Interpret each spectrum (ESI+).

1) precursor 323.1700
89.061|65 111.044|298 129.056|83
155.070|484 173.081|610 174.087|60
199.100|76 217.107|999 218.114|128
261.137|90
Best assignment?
Composition C14H27O8+; not identified further. Class: Fatty Acyls. Confidence 0.98. tR 1.3 min.
Annotated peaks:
- m/z 261.137 C12H21O6+ (loss of C2H6O2)
- m/z 217.107 C10H17O5+
- m/z 129.056 C6H9O3+
- m/z 111.044 C6H7O2+
- m/z 89.061 C4H9O2+

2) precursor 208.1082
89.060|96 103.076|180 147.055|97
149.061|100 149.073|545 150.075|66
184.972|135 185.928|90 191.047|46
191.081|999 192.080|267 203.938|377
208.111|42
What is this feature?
Composition C10H14N3O2+; not identified further. Confidence 0.96. tR 1.4 min.
Annotated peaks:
- m/z 208.111 C10H14N3O2+ precursor
- m/z 191.081 C10H11N2O2+ (loss of NH3)
- m/z 149.073 C8H9N2O+ (loss of C2H5NO)
- m/z 149.061 C9H9O2+ (loss of CH5N3)
- m/z 147.055 C8H7N2O+ (loss of C2H7NO)
- m/z 103.076 C5H11O2+

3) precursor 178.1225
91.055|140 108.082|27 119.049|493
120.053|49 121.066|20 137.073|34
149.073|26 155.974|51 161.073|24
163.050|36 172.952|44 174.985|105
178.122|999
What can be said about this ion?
Composition C11H16NO+; not identified further. Confidence 1.00. tR 1.4 min.
Annotated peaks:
- m/z 178.122 C11H16NO+ precursor
- m/z 121.066 C8H9O+ (loss of C3H7N)
- m/z 119.049 C8H7O+ (loss of C3H9N)
- m/z 108.082 C7H10N+ (loss of C4H6O)
- m/z 91.055 C7H7+ (loss of C4H9NO)

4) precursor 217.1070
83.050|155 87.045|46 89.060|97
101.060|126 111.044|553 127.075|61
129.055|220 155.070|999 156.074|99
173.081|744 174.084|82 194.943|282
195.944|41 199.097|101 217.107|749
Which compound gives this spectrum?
Composition C10H17O5+; not identified further. Confidence 0.99. tR 1.3 min.
Annotated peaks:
- m/z 217.107 C10H17O5+ precursor
- m/z 199.097 C10H15O4+ (loss of H2O)
- m/z 129.055 C6H9O3+ (loss of C4H8O2)
- m/z 127.075 C7H11O2+ (loss of C3H6O3)
- m/z 111.044 C6H7O2+
- m/z 101.060 C5H9O2+
- m/z 89.060 C4H9O2+
- m/z 87.045 C4H7O2+
- m/z 83.050 C5H7O+

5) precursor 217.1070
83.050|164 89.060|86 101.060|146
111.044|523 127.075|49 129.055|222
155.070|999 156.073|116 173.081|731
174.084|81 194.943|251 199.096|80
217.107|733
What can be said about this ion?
Composition C10H17O5+; not identified further. Confidence 0.99. tR 1.2 min.
Annotated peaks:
- m/z 217.107 C10H17O5+ precursor
- m/z 199.096 C10H15O4+ (loss of H2O)
- m/z 129.055 C6H9O3+ (loss of C4H8O2)
- m/z 127.075 C7H11O2+ (loss of C3H6O3)
- m/z 111.044 C6H7O2+
- m/z 101.060 C5H9O2+
- m/z 89.060 C4H9O2+
- m/z 83.050 C5H7O+

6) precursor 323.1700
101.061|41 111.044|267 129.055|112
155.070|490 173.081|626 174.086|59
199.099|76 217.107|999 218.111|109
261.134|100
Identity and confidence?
Composition C14H27O8+; not identified further. Class: Fatty Acyls. Confidence 0.98. tR 1.2 min.
Annotated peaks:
- m/z 261.134 C12H21O6+ (loss of C2H6O2)
- m/z 217.107 C10H17O5+
- m/z 129.055 C6H9O3+
- m/z 111.044 C6H7O2+
- m/z 101.061 C5H9O2+

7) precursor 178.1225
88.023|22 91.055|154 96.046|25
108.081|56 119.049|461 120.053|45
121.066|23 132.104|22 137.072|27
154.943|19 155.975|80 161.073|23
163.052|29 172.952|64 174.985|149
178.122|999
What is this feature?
Composition C11H16NO+; not identified further. Confidence 1.00. tR 1.3 min.
Possible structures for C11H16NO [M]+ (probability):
- (2-formylphenyl)methyl-trimethylazanium, C[N+](C)(C)Cc1ccccc1C=O (0.30)
- trimethyl-(4-methylbenzoyl)azanium, Cc1ccc(C(=O)[N+](C)(C)C)cc1 (0.16)
- (3-formylphenyl)methyl-trimethylazanium, C[N+](C)(C)Cc1cccc(C=O)c1 (0.05)
- [(E)-2-(4-hydroxyphenyl)ethenyl]-trimethylazanium, C[N+](C)(C)C=Cc1ccc(O)cc1 (0.04)
- other (0.45)
Annotated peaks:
- m/z 178.122 C11H16NO+ precursor
- m/z 121.066 C8H9O+ (loss of C3H7N)
- m/z 119.049 C8H7O+ (loss of C3H9N)
- m/z 108.081 C7H10N+ (loss of C4H6O)
- m/z 96.046 C5H6NO+ (loss of C6H10)
- m/z 91.055 C7H7+ (loss of C4H9NO)

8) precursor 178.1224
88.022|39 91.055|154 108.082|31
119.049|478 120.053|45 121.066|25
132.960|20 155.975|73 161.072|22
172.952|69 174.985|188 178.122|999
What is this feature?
Composition C11H16NO+; not identified further. Confidence 1.00. tR 1.2 min.
Annotated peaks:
- m/z 178.122 C11H16NO+ precursor
- m/z 121.066 C8H9O+ (loss of C3H7N)
- m/z 119.049 C8H7O+ (loss of C3H9N)
- m/z 108.082 C7H10N+ (loss of C4H6O)
- m/z 91.055 C7H7+ (loss of C4H9NO)

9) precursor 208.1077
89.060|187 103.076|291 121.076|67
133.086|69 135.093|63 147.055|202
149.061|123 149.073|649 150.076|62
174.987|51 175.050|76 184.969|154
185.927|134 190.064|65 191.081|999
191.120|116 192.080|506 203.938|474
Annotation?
Composition C10H14N3O2+; not identified further. Confidence 0.96. tR 1.3 min.
Annotated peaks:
- m/z 191.081 C10H11N2O2+ (loss of NH3)
- m/z 149.073 C8H9N2O+ (loss of C2H5NO)
- m/z 149.061 C9H9O2+ (loss of CH5N3)
- m/z 147.055 C8H7N2O+ (loss of C2H7NO)
- m/z 135.093 C8H11N2+ (loss of C2H3NO2)
- m/z 121.076 C7H9N2+ (loss of C3H5NO2)
- m/z 103.076 C5H11O2+

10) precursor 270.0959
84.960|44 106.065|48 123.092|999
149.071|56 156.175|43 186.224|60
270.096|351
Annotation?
Unassigned. tR 1.4 min.

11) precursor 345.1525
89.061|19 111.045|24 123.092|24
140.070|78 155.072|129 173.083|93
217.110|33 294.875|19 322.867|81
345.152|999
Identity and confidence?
Composition C14H26NaO8+; not identified further. Another ion of the same compound would help confirm this. Confidence 0.97. tR 1.3 min.
Annotated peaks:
- m/z 345.152 C14H26NaO8+ precursor
- m/z 217.110 C10H17O5+
- m/z 111.045 C6H7O2+
- m/z 89.061 C4H9O2+

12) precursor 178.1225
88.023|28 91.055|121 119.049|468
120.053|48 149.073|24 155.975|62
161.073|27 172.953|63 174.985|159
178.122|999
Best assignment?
Composition C11H16NO+; not identified further. Confidence 1.00. tR 1.1 min.
Annotated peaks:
- m/z 178.122 C11H16NO+ precursor
- m/z 119.049 C8H7O+ (loss of C3H9N)
- m/z 91.055 C7H7+ (loss of C4H9NO)

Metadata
Organism: Homo sapiens
MS platform: Q Exactive
Preparation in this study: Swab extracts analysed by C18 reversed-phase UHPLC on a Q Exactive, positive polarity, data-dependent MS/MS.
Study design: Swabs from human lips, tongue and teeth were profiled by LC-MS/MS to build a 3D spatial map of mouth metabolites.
Material: mouth swab
Method: C18 RP-UHPLC, Q Exactive, positive mode
Study: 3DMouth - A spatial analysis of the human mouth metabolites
